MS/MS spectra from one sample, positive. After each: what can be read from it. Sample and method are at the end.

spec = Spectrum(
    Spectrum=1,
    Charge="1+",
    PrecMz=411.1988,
    peak_list=[(81.067, 16), (85.063, 17), (89.060, 17), (95.083, 42), (98.982, 14), (107.084, 51), (109.062, 12, "C5H10NaO+"), (109.101, 18, "C8H13+"), (121.100, 28, "C9H13+"), (129.068, 11, "C10H9+"), (149.131, 220, "C11H17+"), (150.136, 12), (167.140, 14, "C9H20NaO+"), (173.132, 18, "C13H17+"), (209.154, 23), (231.134, 13, "C13H20NaO2+ (loss of C6H12O6)"), (257.200, 11), (291.155, 43), (295.011, 11), (307.169, 12), (310.261, 11), (349.202, 24), (350.200, 19), (351.180, 245, "C19H27O6+ (loss of H5NaO2)"), (352.177, 46), (405.158, 23), (409.218, 130), (411.198, 1000, "precursor")]
)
C19H32NaO8+; most likely C19H32O8 as [M+Na]+. No structure assigned. Likely class: Carboxylic acids and derivatives. Confidence 0.95. tR 211 s.

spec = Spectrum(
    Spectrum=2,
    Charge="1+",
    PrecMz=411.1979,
    peak_list=[(79.053, 32, "C6H7+"), (93.070, 45, "C7H9+"), (95.085, 32, "C7H11+"), (107.085, 45, "C8H11+"), (119.083, 14), (121.100, 47, "C9H13+"), (147.117, 18), (149.132, 221, "C11H17+"), (187.144, 12), (209.152, 29, "C13H21O2+"), (291.157, 43, "C17H23O4+ (loss of C2H9NaO4)"), (293.208, 13), (349.199, 25), (350.196, 15), (351.176, 290, "C17H28NaO6+ (loss of C2H4O2)"), (352.187, 60, "C19H28O6+•"), (405.164, 26), (409.220, 149), (409.277, 14), (411.198, 1000, "precursor")]
)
C19H32NaO8+; most likely C19H32O8 as [M+Na]+. No structure assigned. Likely class: Carboxylic acids and derivatives. Confidence 0.95. tR 212 s.

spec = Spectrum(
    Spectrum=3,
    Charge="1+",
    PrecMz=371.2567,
    peak_list=[(105.069, 116, "C8H9+"), (107.085, 83, "C8H11+"), (119.084, 173, "C9H11+"), (121.100, 71, "C9H13+"), (131.083, 106), (133.100, 107, "C10H13+"), (143.084, 89, "C11H11+"), (145.100, 303, "C11H13+"), (147.116, 700, "C11H15+"), (155.083, 76, "C12H11+"), (157.098, 103), (159.117, 122, "C12H15+"), (169.099, 63), (183.116, 67, "C14H15+ (loss of C10H20O3)"), (185.132, 61, "C14H17+ (loss of C10H18O3)"), (197.131, 140, "C15H17+ (loss of C9H18O3)"), (199.147, 210, "C15H19+ (loss of C9H16O3)"), (211.145, 98), (213.162, 150, "C16H21+ (loss of C8H14O3)"), (225.160, 60), (229.156, 67, "C16H21O+ (loss of C8H14O2)"), (307.240, 141, "C23H31+ (loss of CH2O2 + H2O)"), (325.251, 1000, "C23H33O+ (loss of CH2O2)"), (326.256, 248), (335.234, 92, "C24H31O+ (loss of 2 H2O)"), (353.246, 345, "C24H33O2+ (loss of H2O)"), (354.249, 85), (371.257, 796, "precursor")]
)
Ion formula C24H35O3+; adduct and structure open. Confidence 1.00. tR 216 s.

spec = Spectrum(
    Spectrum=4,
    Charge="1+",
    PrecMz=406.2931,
    peak_list=[(95.084, 52, "C7H11+"), (107.084, 47, "C8H11+"), (119.084, 74, "C9H11+"), (131.083, 54), (133.100, 41, "C10H13+"), (145.101, 94, "C11H13+"), (147.116, 261, "C11H15+"), (156.094, 61), (159.083, 46), (163.146, 46, "C12H19+"), (171.124, 56), (191.106, 48, "C12H15O2+"), (197.139, 52), (199.147, 106, "C15H19+"), (211.152, 99), (213.163, 194, "C16H21+ (loss of C8H19NO4)"), (229.156, 119, "C16H21O+ (loss of C8H19NO3)"), (243.135, 81), (307.239, 93, "C23H31+ (loss of CH9NO4)"), (308.238, 63), (325.249, 263, "C23H33O+ (loss of CH7NO3)"), (326.257, 67), (335.239, 44), (343.258, 46, "C23H35O2+ (loss of CH5NO2)"), (353.252, 110, "C20H35NO4+•"), (371.258, 1000, "C24H35O3+ (loss of H2O + NH3)"), (372.261, 319), (389.262, 247)]
)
C24H40NO4+; most likely C24H36O4 as [M+NH4]+. No structure assigned. Confidence 0.92. tR 216 s.
Structure candidates for C24H36O4 [M+NH4]+, most likely first: 0.45 3,12-Diketocholanic acid, CC(CCC(=O)O)C1CCC2C3CCC4CC(=O)CCC4(C)C3CC(=O)C12C; 0.07 3,7-Diketocholanic acid, CC(CCC(=O)O)C1CCC2C3C(=O)CC4CC(=O)CCC4(C)C3CCC12C; 0.48 not listed

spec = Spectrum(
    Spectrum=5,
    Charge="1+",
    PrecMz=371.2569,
    peak_list=[(81.069, 74, "C6H9+"), (105.069, 87, "C8H9+"), (119.084, 144, "C9H11+"), (128.062, 83), (129.068, 79, "C10H9+"), (131.084, 99, "C10H11+"), (133.101, 158, "C10H13+"), (143.084, 135, "C11H11+"), (145.101, 334, "C11H13+"), (147.116, 616, "C11H15+"), (157.101, 80, "C12H13+"), (159.115, 128, "C12H15+"), (161.131, 133, "C12H17+"), (169.102, 109), (171.117, 86), (183.117, 70), (185.130, 79, "C14H17+ (loss of C10H18O3)"), (197.130, 167, "C15H17+ (loss of C9H18O3)"), (199.146, 198, "C15H19+ (loss of C9H16O3)"), (211.145, 107), (213.164, 91), (307.244, 186), (325.252, 1000, "C23H33O+ (loss of CH2O2)"), (326.255, 191), (335.235, 139, "C24H31O+ (loss of 2 H2O)"), (353.246, 316, "C24H33O2+ (loss of H2O)"), (354.250, 133), (371.256, 735, "precursor")]
)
Ion formula C24H35O3+; adduct and structure open. Likely class: Steroids and steroid derivatives. Confidence 1.00. tR 217 s.

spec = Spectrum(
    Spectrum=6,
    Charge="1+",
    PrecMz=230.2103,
    peak_list=[(86.060, 29, "C4H8NO+ (loss of C9H20O)"), (184.205, 32, "C12H26N+ (loss of CH2O2)"), (202.216, 672, "C12H28NO+ (loss of CO)"), (203.208, 27), (212.199, 197, "C13H26NO+ (loss of H2O)"), (230.210, 1000, "precursor")]
)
C13H28NO2+; most likely C13H27NO2 as [M+H]+. No structure assigned. Confidence 0.97. tR 220 s.

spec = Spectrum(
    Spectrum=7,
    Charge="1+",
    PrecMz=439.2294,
    peak_list=[(79.054, 38, "C6H7+"), (80.054, 12), (81.067, 14), (83.084, 13), (85.064, 14, "C5H9O+"), (86.095, 9), (91.054, 15, "C7H7+"), (93.069, 40, "C7H9+"), (95.085, 17, "C7H11+"), (97.101, 10, "C7H13+"), (107.083, 22), (121.100, 71, "C9H13+"), (123.116, 15, "C9H15+"), (135.112, 10), (177.163, 133, "C13H21+"), (178.164, 13), (259.167, 14), (319.189, 47, "C19H27O4+ (loss of C2H9NaO4)"), (328.975, 12), (377.224, 29), (378.243, 10), (379.207, 214, "C19H32NaO6+ (loss of C2H4O2)"), (380.213, 36), (381.223, 10), (415.179, 14), (423.330, 17), (437.248, 111), (439.229, 1000, "precursor")]
)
C21H36NaO8+; most likely C21H36O8 as [M+Na]+. No structure assigned. Likely class: Carboxylic acids and derivatives. Confidence 0.95. tR 247 s.

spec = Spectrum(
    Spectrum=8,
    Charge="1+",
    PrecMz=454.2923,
    peak_list=[(89.059, 182, "C4H9O2+"), (133.085, 151, "C6H13O3+"), (177.112, 64), (216.061, 54, "C5H15NO6P+"), (227.200, 694, "C14H27O2+"), (228.202, 87), (282.279, 99), (313.272, 1000, "C19H37O3+ (loss of C2H8NO4P)"), (314.276, 190), (393.239, 91, "C19H38O6P+ (loss of C2H7NO)"), (436.282, 46), (454.287, 114, "precursor")]
)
LPE 16:0, C21H44NO7P, [M+H]+; lysophosphatidylethanolamine by its class-specific fragments. tR 255 s.

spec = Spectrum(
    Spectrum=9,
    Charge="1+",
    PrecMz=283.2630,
    peak_list=[(81.069, 319, "C6H9+"), (83.085, 510, "C6H11+"), (85.100, 394, "C6H13+ (loss of C12H22O2)"), (93.069, 199, "C7H9+ (loss of C11H26O2)"), (95.085, 295, "C7H11+ (loss of C11H24O2)"), (97.064, 210, "C6H9O+ (loss of C12H26O)"), (97.101, 422, "C7H13+ (loss of C11H22O2)"), (107.085, 208, "C8H11+ (loss of C10H24O2)"), (109.100, 240, "C8H13+ (loss of C10H22O2)"), (111.079, 206, "C7H11O+ (loss of C11H24O)"), (111.117, 237, "C8H15+ (loss of C10H20O2)"), (115.075, 187, "C6H11O2+ (loss of C12H24)"), (121.101, 297, "C9H13+ (loss of C9H22O2)"), (123.116, 185, "C9H15+ (loss of C9H20O2)"), (125.095, 296, "C8H13O+ (loss of C10H22O)"), (129.090, 191, "C7H13O2+ (loss of C11H22)"), (135.116, 432, "C10H15+ (loss of C8H20O2)"), (139.111, 406, "C9H15O+ (loss of C9H20O)"), (149.131, 408, "C11H17+ (loss of C7H18O2)"), (153.127, 326, "C10H17O+ (loss of C8H18O)"), (163.147, 282), (167.142, 255, "C11H19O+ (loss of C7H16O)"), (177.164, 223), (181.159, 248), (191.179, 223), (195.173, 208, "C13H23O+ (loss of C5H12O)"), (247.241, 1000, "C18H31+ (loss of 2 H2O)"), (265.254, 647)]
)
Ion formula C18H35O2+; adduct and structure open. May be an in-source fragment. Confidence 1.00. tR 301 s.

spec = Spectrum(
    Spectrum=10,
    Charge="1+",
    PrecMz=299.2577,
    peak_list=[(81.069, 477, "C6H9+"), (83.083, 247), (95.084, 286, "C7H11+"), (97.099, 374, "C7H13+"), (107.085, 152, "C8H11+ (loss of C10H24O3)"), (109.100, 218, "C8H13+ (loss of C10H22O3)"), (111.115, 252, "C8H15+ (loss of C10H20O3)"), (123.117, 369, "C9H15+ (loss of C9H20O3)"), (125.133, 166), (133.102, 167), (137.133, 164), (141.127, 1000, "C9H17O+ (loss of C9H18O2)"), (151.113, 125), (163.147, 107, "C12H19+ (loss of C6H16O3)"), (165.127, 99), (179.143, 88), (179.178, 97, "C13H23+ (loss of C5H12O3)"), (181.155, 92), (193.154, 141), (235.241, 214, "C17H31+ (loss of CH2O2 + H2O)"), (245.225, 353, "C18H29+ (loss of 3 H2O)"), (253.252, 721, "C17H33O+ (loss of CH2O2)"), (254.258, 179), (263.236, 349, "C18H31O+ (loss of 2 H2O)"), (281.247, 456, "C18H33O2+ (loss of H2O)"), (282.252, 117), (284.298, 114), (299.257, 981, "precursor")]
)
Ion formula C18H35O3+; adduct and structure open. Confidence 1.00. tR 310 s.

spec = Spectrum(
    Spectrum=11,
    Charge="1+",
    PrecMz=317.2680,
    peak_list=[(81.068, 202, "C6H9+"), (83.085, 109, "C6H11+"), (85.100, 208, "C6H13+"), (87.044, 97, "C4H7O2+"), (95.085, 378, "C7H11+"), (96.982, 59), (137.136, 91), (179.100, 76), (251.746, 94), (255.230, 1000, "C16H31O2+ (loss of C2H6O2)"), (256.140, 56), (256.233, 223), (257.240, 53), (271.279, 117), (280.300, 50), (298.307, 443), (299.305, 85), (299.792, 67), (315.309, 109)]
)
C18H37O4+; most likely C18H36O4 as [M+H]+. No structure assigned. Confidence 0.93. tR 334 s.
Structure candidates for C18H36O4 [M+H]+, most likely first: 0.44 2-(2-hydroxyethoxy)ethyl tetradecanoate, CCCCCCCCCCCCCC(=O)OCCOCCO; 0.56 not listed

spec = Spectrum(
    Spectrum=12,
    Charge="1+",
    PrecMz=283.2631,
    peak_list=[(81.070, 184, "C6H9+"), (83.084, 420, "C6H11+"), (85.101, 367, "C6H13+ (loss of C12H22O2)"), (93.070, 184, "C7H9+ (loss of C11H26O2)"), (95.084, 218, "C7H11+ (loss of C11H24O2)"), (97.063, 275, "C6H9O+ (loss of C12H26O)"), (97.100, 441, "C7H13+ (loss of C11H22O2)"), (107.085, 407, "C8H11+ (loss of C10H24O2)"), (109.101, 247, "C8H13+ (loss of C10H22O2)"), (111.079, 332, "C7H11O+ (loss of C11H24O)"), (111.117, 193), (121.101, 536, "C9H13+ (loss of C9H22O2)"), (123.116, 209, "C9H15+ (loss of C9H20O2)"), (125.095, 271, "C8H13O+ (loss of C10H22O)"), (129.090, 168, "C7H13O2+ (loss of C11H22)"), (135.117, 404), (139.111, 364, "C9H15O+ (loss of C9H20O)"), (149.133, 226), (153.126, 282, "C10H17O+ (loss of C8H18O)"), (163.148, 342), (167.142, 257, "C11H19O+ (loss of C7H16O)"), (181.157, 219, "C12H21O+ (loss of C6H14O)"), (191.178, 349), (195.172, 219, "C13H23O+ (loss of C5H12O)"), (209.192, 201), (247.242, 1000, "C18H31+ (loss of 2 H2O)"), (265.250, 592, "C18H33O+ (loss of H2O)"), (283.262, 604, "precursor")]
)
Ion formula C18H35O2+; adduct and structure open. May be an in-source fragment. Confidence 1.00. tR 398 s.

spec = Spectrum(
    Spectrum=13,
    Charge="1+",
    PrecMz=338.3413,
    peak_list=[(81.069, 115, "C6H9+"), (83.084, 149, "C6H11+"), (95.085, 51, "C7H11+"), (97.066, 96), (97.099, 137), (107.081, 50), (109.102, 64), (111.081, 46), (111.116, 58, "C8H15+"), (114.091, 125, "C6H12NO+"), (121.101, 55, "C9H13+"), (123.117, 72, "C9H15+"), (125.093, 78), (128.104, 156), (135.114, 86), (139.110, 52, "C9H15O+ (loss of C13H29N)"), (142.121, 75, "C8H16NO+ (loss of C14H28)"), (149.130, 56), (156.138, 89, "C9H18NO+ (loss of C13H26)"), (163.149, 57), (167.144, 53), (170.153, 68, "C10H20NO+ (loss of C12H24)"), (251.244, 48), (303.301, 106, "C22H39+ (loss of H2O + NH3)"), (321.313, 322, "C22H41O+ (loss of NH3)"), (322.317, 112), (336.322, 56), (338.339, 1000, "precursor")]
)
C22H44NO+; most likely C22H43NO as [M+H]+. No structure assigned. Likely class: Fatty Acyls. Confidence 0.97. tR 404 s.

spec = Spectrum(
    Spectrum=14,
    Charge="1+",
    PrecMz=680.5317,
    peak_list=[(171.137, 785, "C10H19O2+"), (172.140, 101), (199.169, 742, "C12H23O2+"), (200.173, 85), (227.200, 800, "C14H27O2+"), (228.203, 96), (255.231, 1000, "C16H31O2+"), (256.236, 167), (520.514, 46), (538.519, 193), (539.523, 75), (680.529, 534, "precursor")]
)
C36H74NO10+; most likely C36H70O10 as [M+NH4]+. No structure assigned. Likely class: Fatty Acyls. Confidence 0.97. tR 428 s.
Structure candidates for C36H70O10 [M+NH4]+, most likely first: 0.50 CCCCCCCCCCCC(=O)OCCOCCOCCOCCOCCOCCOCCOC(=O)CCCCCCCCC; 0.06 CCCCCCCCCCCCCC(=O)OCCOCCOCCOCCOCCOCCOCCOC(=O)CCCCCCC (in silico); 0.44 not listed

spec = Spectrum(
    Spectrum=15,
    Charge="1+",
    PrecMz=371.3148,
    peak_list=[(83.049, 75), (101.059, 348, "C5H9O2+"), (111.043, 208, "C6H7O2+"), (113.131, 42), (129.054, 1000, "C6H9O3+"), (130.056, 104), (147.064, 617, "C6H11O4+"), (148.067, 45)]
)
Tentative: Di(2-ethylhexyl) adipate (C22H42O4, [M+H]+), CCCCC(CC)COC(=O)CCCCC(=O)OCC(CC)CCCC, or a close isomer. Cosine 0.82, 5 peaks. tR 435 s.

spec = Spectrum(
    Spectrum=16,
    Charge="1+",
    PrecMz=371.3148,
    peak_list=[(83.048, 80, "C5H7O+"), (101.059, 535, "C5H9O2+"), (111.043, 336, "C6H7O2+"), (129.053, 1000, "C6H9O3+"), (147.065, 583, "C6H11O4+"), (241.176, 40, "C14H25O3+ (piece *C(=O)CCCCC(=O)OCC(CC)CCCC)")]
)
Level 2: Di(2-ethylhexyl) adipate | C22H42O4 | [M+H]+ | CCCCC(CC)COC(=O)CCCCC(=O)OCC(CC)CCCC. tR 437 s.

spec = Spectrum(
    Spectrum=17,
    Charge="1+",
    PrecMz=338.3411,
    peak_list=[(81.069, 54, "C6H9+"), (83.085, 116, "C6H11+"), (95.084, 68, "C7H11+"), (97.064, 40, "C6H9O+"), (97.100, 88, "C7H13+"), (100.074, 50, "C5H10NO+"), (109.100, 45, "C8H13+"), (111.080, 31, "C7H11O+"), (111.116, 67, "C8H15+"), (114.090, 52, "C6H12NO+"), (121.100, 42, "C9H13+"), (123.116, 32, "C9H15+"), (125.131, 35, "C9H17+"), (128.106, 47, "C7H14NO+"), (135.115, 55, "C10H15+"), (142.121, 37, "C8H16NO+ (loss of C14H28)"), (149.132, 40, "C11H17+ (loss of C11H27NO)"), (156.136, 36), (184.168, 39, "C11H22NO+ (loss of C11H22)"), (198.184, 36, "C12H24NO+ (loss of C10H20)"), (212.199, 34, "C13H26NO+ (loss of C9H18)"), (226.215, 33, "C14H28NO+ (loss of C8H16)"), (240.232, 31), (282.278, 33, "C18H36NO+ (loss of C4H8)"), (303.304, 138, "C22H39+ (loss of H2O + NH3)"), (321.314, 236, "C22H41O+ (loss of NH3)"), (322.317, 54), (338.341, 1000, "precursor")]
)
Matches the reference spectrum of FA 22:1 amide: C22H43NO, ion [M+H]+. Class: fatty acid amide. tR 445 s.

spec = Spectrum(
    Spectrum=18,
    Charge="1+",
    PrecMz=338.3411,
    peak_list=[(81.069, 43, "C6H9+"), (83.085, 103, "C6H11+"), (85.100, 37, "C6H13+"), (95.084, 50, "C7H11+"), (97.100, 104, "C7H13+"), (100.075, 46, "C5H10NO+"), (109.100, 45, "C8H13+"), (111.116, 62, "C8H15+"), (114.090, 59, "C6H12NO+"), (121.101, 33, "C9H13+"), (123.116, 29, "C9H15+"), (125.095, 32, "C8H13O+"), (125.131, 38, "C9H17+"), (128.106, 43, "C7H14NO+"), (135.116, 51, "C10H15+"), (142.121, 47, "C8H16NO+ (loss of C14H28)"), (149.132, 40, "C11H17+ (loss of C11H27NO)"), (156.137, 39, "C9H18NO+ (loss of C13H26)"), (170.153, 38, "C10H20NO+ (loss of C12H24)"), (198.185, 31, "C12H24NO+ (loss of C10H20)"), (212.200, 30, "C13H26NO+ (loss of C9H18)"), (226.216, 33), (240.231, 33, "C15H30NO+ (loss of C7H14)"), (254.247, 40, "C16H32NO+ (loss of C6H12)"), (303.303, 130, "C22H39+ (loss of H2O + NH3)"), (321.315, 244, "C22H41O+ (loss of NH3)"), (322.318, 55), (338.341, 1000, "precursor")]
)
[M+H]+ of FA 22:1 amide, C22H43NO; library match, given at the level the spectrum supports. Class: fatty acid amide. tR 446 s.

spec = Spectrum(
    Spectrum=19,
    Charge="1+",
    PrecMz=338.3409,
    peak_list=[(81.069, 59, "C6H9+"), (83.084, 91, "C6H11+"), (85.100, 43, "C6H13+"), (95.085, 56, "C7H11+"), (97.064, 38, "C6H9O+"), (97.100, 100, "C7H13+"), (100.074, 50, "C5H10NO+"), (109.101, 52, "C8H13+"), (111.079, 32, "C7H11O+"), (111.116, 66, "C8H15+"), (114.089, 56, "C6H12NO+"), (121.100, 44, "C9H13+"), (123.115, 37, "C9H15+"), (125.132, 34, "C9H17+"), (128.105, 55, "C7H14NO+"), (135.115, 56, "C10H15+"), (142.121, 41, "C8H16NO+ (loss of C14H28)"), (149.132, 40), (156.137, 34, "C9H18NO+ (loss of C13H26)"), (170.152, 50, "C10H20NO+ (loss of C12H24)"), (184.169, 49, "C11H22NO+ (loss of C11H22)"), (212.201, 34, "C13H26NO+ (loss of C9H18)"), (268.264, 34), (303.303, 122, "C22H39+ (loss of H2O + NH3)"), (304.310, 31), (321.314, 255, "C22H41O+ (loss of NH3)"), (322.317, 51), (338.341, 1000, "precursor")]
)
Lipid FA 22:1 amide (C22H43NO, [M+H]+), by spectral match. tR 447 s.

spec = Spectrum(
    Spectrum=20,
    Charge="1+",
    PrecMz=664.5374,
    peak_list=[(199.168, 83, "C12H23O2+"), (227.200, 1000, "C14H27O2+"), (228.203, 126), (255.231, 78, "C16H31O2+"), (664.536, 152, "precursor")]
)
C36H74NO9+; most likely C36H70O9 as [M+NH4]+. No structure assigned. Confidence 0.93. tR 467 s.
Structure candidates for C36H70O9 [M+NH4]+, most likely first: 0.30 CCCCCCCCCCCC(=O)OCCOCCOCCOCCOCCOCCOC(=O)CCCCCCCCCCC; 0.70 not listed

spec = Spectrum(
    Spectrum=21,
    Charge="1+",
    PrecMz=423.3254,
    peak_list=[(79.052, 83), (81.069, 540, "C6H9+"), (82.073, 51), (95.084, 159, "C7H11+"), (97.102, 54), (107.085, 50, "C8H11+"), (109.099, 168), (119.084, 78, "C9H11+"), (121.099, 148), (123.117, 84), (137.095, 108, "C9H13O+"), (137.132, 120, "C10H17+"), (149.100, 56), (149.130, 96), (163.145, 42), (164.081, 89), (165.090, 1000, "C10H13O2+"), (166.093, 103), (177.088, 41), (203.107, 73), (205.120, 150, "C13H17O2+"), (217.125, 46), (227.201, 53), (231.140, 83), (421.344, 70)]
)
Ion formula C29H43O2+; adduct and structure open. Likely class: Prenol lipids. Confidence 1.00. tR 480 s.
Structure candidates, most likely first: 0.30 Vatiquinone, CC(C)=CCCC(C)=CCCC(C)=CCCC(C)(O)CCC1=C(C)C(=O)C(C)=C(C)C1=O as [M+H-H2O]+; 0.10 CC(C)=CCCC(C)=CC=CC(C)=CCCC1(C)CCc2c(C)c(O)c(C)c(C)c2O1 as [M+H]+; 0.60 not listed

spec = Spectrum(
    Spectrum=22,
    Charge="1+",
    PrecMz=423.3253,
    peak_list=[(81.069, 476, "C6H9+"), (93.069, 70, "C7H9+"), (95.085, 237, "C7H11+"), (107.081, 67), (109.103, 100), (121.100, 84, "C9H13+"), (122.072, 56), (123.113, 137), (133.100, 103, "C10H13+"), (136.090, 68), (137.097, 106), (137.131, 149, "C10H17+"), (149.099, 56), (149.130, 127), (162.073, 56), (165.090, 1000, "C10H13O2+"), (166.097, 104, "C10H14O2+•"), (175.083, 66), (176.079, 82), (186.110, 87), (191.104, 96, "C12H15O2+"), (205.121, 199, "C13H17O2+"), (220.142, 61), (231.134, 163), (239.144, 55), (273.184, 105, "C18H25O2+ (loss of C11H18)"), (421.352, 73), (421.414, 66)]
)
Ion formula C29H43O2+; adduct and structure open. Confidence 1.00. tR 481 s.
Structure candidates, most likely first: 0.30 Vatiquinone, CC(C)=CCCC(C)=CCCC(C)=CCCC(C)(O)CCC1=C(C)C(=O)C(C)=C(C)C1=O as [M+H-H2O]+; 0.10 CC(C)=CCCC(C)=CC=CC(C)=CCCC1(C)CCc2c(C)c(O)c(C)c(C)c2O1 as [M+H]+; 0.60 not listed

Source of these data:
Species: Homo sapiens
MS platform: maXis
Study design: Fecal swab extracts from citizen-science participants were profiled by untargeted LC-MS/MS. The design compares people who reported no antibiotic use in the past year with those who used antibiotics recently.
Method: RP C18 LC-MS/MS positive, maXis qTOF
Extract: 90% ethanol
Material: feces (swab extract)
Dataset: AMG 500 antibiotics 09222016
Accession: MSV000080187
